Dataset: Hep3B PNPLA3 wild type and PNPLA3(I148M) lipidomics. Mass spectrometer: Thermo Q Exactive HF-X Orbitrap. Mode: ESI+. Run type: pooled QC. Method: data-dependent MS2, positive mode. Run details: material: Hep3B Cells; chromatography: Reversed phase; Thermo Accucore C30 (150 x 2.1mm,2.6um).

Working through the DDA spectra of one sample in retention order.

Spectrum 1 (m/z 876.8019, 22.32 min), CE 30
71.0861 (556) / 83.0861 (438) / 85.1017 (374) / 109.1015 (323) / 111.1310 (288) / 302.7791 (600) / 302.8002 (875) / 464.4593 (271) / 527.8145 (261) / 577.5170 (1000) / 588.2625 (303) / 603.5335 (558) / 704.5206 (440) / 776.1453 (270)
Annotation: triacylglycerol; TG 52:2; C55H102O6; [M+NH4]+.
Peaks:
71.0861 = C5H11+
83.0861 = C6H11+
85.1017 = C6H13+
109.1015 = C8H13+

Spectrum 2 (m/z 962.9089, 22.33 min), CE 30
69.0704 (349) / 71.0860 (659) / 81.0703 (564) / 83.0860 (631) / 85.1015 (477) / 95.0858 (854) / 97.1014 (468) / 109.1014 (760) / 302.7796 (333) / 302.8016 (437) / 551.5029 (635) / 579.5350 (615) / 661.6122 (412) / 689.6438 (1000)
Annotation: triacylglycerol; TG 58:1; C61H116O6; [M+NH4]+.
Peaks:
69.0704 = C5H9+
71.0860 = C5H11+
81.0703 = C6H9+
83.0860 = C6H11+
85.1015 = C6H13+
95.0858 = C7H11+
97.1014 = C7H13+
109.1014 = C8H13+
579.5350 = C37H71O4+
689.6438 = C45H85O4+

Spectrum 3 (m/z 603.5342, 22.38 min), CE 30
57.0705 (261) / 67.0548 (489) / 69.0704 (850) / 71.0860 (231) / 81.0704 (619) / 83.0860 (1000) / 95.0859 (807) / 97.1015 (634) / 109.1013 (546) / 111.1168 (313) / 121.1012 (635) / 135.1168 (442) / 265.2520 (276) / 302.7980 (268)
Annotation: The ion is C39H71O4+. Class: Glycerolipids. Estimated probability 1.00.
Peaks:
57.0705 = C4H9+
67.0548 = C5H7+
69.0704 = C5H9+
71.0860 = C5H11+
81.0704 = C6H9+
83.0860 = C6H11+
95.0859 = C7H11+
97.1015 = C7H13+
109.1013 = C8H13+
111.1168 = C8H15+
121.1012 = C9H13+
135.1168 = C10H15+

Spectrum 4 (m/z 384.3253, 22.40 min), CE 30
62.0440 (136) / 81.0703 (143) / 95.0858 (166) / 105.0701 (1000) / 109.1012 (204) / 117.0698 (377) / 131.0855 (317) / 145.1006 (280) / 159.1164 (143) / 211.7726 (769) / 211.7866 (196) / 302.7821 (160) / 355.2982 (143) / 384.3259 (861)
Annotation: The ion is C26H42NO+. Estimated probability 0.99.
Peaks:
81.0703 = C6H9+
95.0858 = C7H11+
105.0701 = C8H9+
109.1012 = C8H13+
117.0698 = C9H9+
131.0855 = C10H11+
145.1006 = C11H13+
159.1164 = C12H15+
384.3259 = C26H42NO+ precursor

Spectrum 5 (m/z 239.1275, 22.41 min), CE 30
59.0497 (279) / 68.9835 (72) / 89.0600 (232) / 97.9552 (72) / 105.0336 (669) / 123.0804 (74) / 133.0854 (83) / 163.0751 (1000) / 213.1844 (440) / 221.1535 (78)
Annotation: Ion C13H19O4+, likely [M+H]+ of C13H18O4; structure open. Estimated probability 0.94.
Possible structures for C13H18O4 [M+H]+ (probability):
0.14 2-[2-(2-methoxyethoxy)ethoxy]-1-phenylethanone, COCCOCCOCC(=O)c1ccccc1
0.09 1-(2-hydroxypropoxy)propan-2-yl benzoate, CC(O)COCC(C)OC(=O)c1ccccc1
0.77 other
Peaks:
59.0497 = C3H7O+ (C10H12O3 lost)
89.0600 = C4H9O2+ (C9H10O2 lost)
105.0336 = C7H5O+ (C6H14O3 lost)
123.0804 = C8H11O+ (C5H8O3 lost)
133.0854 = C6H13O3+ (C7H6O lost)
163.0751 = C10H11O2+ (C3H8O2 lost)

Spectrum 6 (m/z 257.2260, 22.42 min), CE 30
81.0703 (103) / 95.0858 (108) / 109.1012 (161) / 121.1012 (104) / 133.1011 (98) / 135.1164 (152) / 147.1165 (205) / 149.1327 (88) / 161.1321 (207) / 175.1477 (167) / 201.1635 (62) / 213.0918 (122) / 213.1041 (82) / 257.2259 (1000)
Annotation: The ion is C19H29+. Estimated probability 1.00.
Possible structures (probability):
0.13 Androstane-3,17-diol, CC12CCC3C(CCC4CC(O)CCC43C)C1CCC2O as [M+H-2H2O]+
0.09 CC12CCCC1C1CC=C3CC(O)CCC3(C)C1CC2 as [M+H-H2O]+
0.09 CC12CCCC=C1CCC1C2CCC2(C)C(O)CCC12 as [M+H-H2O]+
0.69 other
Peaks:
81.0703 = C6H9+ (C13H20 lost)
95.0858 = C7H11+ (C12H18 lost)
109.1012 = C8H13+ (C11H16 lost)
121.1012 = C9H13+ (C10H16 lost)
133.1011 = C10H13+ (C9H16 lost)
135.1164 = C10H15+ (C9H14 lost)
147.1165 = C11H15+ (C8H14 lost)
149.1327 = C11H17+ (C8H12 lost)
161.1321 = C12H17+ (C7H12 lost)
175.1477 = C13H19+ (C6H10 lost)
201.1635 = C15H21+ (C4H8 lost)
257.2259 = C19H29+ precursor

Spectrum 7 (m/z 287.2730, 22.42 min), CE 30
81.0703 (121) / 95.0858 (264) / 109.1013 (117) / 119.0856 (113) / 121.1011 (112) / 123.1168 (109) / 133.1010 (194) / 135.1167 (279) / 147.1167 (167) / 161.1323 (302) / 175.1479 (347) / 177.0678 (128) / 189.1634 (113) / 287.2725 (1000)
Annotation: The ion is C21H35+. Estimated probability 0.99.
Peaks:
81.0703 = C6H9+
95.0858 = C7H11+ (C14H24 lost)
109.1013 = C8H13+ (C13H22 lost)
119.0856 = C9H11+ (C12H24 lost)
121.1011 = C9H13+ (C12H22 lost)
123.1168 = C9H15+ (C12H20 lost)
133.1010 = C10H13+ (C11H22 lost)
135.1167 = C10H15+ (C11H20 lost)
147.1167 = C11H15+ (C10H20 lost)
161.1323 = C12H17+ (C9H18 lost)
175.1479 = C13H19+ (C8H16 lost)
189.1634 = C14H21+ (C7H14 lost)
287.2725 = C21H35+ precursor

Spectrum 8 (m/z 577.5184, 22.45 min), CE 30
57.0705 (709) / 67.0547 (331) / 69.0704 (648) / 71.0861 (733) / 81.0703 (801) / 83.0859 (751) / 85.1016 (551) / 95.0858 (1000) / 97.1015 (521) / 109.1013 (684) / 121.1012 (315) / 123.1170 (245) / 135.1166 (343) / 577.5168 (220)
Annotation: The ion is C37H69O4+. Class: Glycerolipids. Estimated probability 1.00.
Peaks:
57.0705 = C4H9+
67.0547 = C5H7+
69.0704 = C5H9+
71.0861 = C5H11+
81.0703 = C6H9+
83.0859 = C6H11+
85.1016 = C6H13+
95.0858 = C7H11+
97.1015 = C7H13+
109.1013 = C8H13+
121.1012 = C9H13+
123.1170 = C9H15+
135.1166 = C10H15+
577.5168 = C37H69O4+ precursor
